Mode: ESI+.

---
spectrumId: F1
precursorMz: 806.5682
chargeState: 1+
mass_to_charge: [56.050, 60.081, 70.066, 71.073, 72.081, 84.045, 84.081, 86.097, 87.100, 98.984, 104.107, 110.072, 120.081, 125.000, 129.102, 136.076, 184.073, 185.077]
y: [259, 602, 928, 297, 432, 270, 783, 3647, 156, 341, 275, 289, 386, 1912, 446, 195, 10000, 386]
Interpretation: Peaks explained: 125.000 C2H6O4P+, 86.097 C5H12N+, 84.081 C5H10N+, 70.066 C4H8N+. PC 38:6, C46H80NO8P, [M+H]+; phosphatidylcholine by its class-specific fragments. Elutes at 5.9 min.

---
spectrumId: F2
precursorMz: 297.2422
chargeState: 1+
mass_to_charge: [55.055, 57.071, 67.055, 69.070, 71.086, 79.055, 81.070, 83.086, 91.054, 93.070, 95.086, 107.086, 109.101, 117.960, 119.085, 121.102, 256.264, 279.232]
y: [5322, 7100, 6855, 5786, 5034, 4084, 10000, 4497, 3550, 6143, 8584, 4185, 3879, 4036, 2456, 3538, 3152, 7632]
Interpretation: Fragments: 279.232 C18H31O2+, 95.086 C7H11+, 93.070 C7H9+, 81.070 C6H9+, 67.055 C5H7+, 57.071 C4H9+. Ion formula C18H33O3+; adduct and structure open. Elutes at 5.8 min.

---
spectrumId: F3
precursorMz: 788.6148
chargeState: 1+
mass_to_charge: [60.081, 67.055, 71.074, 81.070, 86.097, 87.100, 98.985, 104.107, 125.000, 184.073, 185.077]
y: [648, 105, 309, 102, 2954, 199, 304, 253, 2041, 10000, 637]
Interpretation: Fragment formulas: 125.000 C2H6O4P+, 86.097 C5H12N+, 60.081 C3H10N+. Level 3: PC 36:1 | C44H86NO8P | [M+H]+. Only the total of carbons and double bonds is known. Elutes at 5.8 min.

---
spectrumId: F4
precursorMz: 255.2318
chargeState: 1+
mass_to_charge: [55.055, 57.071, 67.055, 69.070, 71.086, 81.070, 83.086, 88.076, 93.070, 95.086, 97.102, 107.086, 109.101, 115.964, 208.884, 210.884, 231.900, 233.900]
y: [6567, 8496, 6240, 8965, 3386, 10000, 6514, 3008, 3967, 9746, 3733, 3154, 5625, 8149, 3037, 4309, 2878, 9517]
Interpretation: Peaks explained: 95.086 C7H11+, 83.086 C6H11+, 81.070 C6H9+, 69.070 C5H9+, 57.071 C4H9+, 55.055 C4H7+. Ion formula C16H31O2+; adduct and structure open. Elutes at 5.8 min.

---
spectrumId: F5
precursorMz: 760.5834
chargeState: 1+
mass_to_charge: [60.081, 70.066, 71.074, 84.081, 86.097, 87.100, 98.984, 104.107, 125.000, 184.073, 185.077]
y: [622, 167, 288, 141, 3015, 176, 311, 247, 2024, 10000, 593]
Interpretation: Assigned ions: 125.000 C2H6O4P+, 86.097 C5H12N+, 60.081 C3H10N+. Level 3: PC 34:1 | C42H82NO8P | [M+H]+. Elutes at 5.9 min.

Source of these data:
Sample origin: Mus musculus
MS platform: Q Exactive
Preparation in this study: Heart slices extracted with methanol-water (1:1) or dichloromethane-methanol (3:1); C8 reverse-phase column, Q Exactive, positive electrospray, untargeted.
Run details: method: C8 column, positive mode, Q Exactive; latitude and longitude as deposited: 35.19 N, 97.44 W; material: heart slices; extract: methanol-water (1:1)
Data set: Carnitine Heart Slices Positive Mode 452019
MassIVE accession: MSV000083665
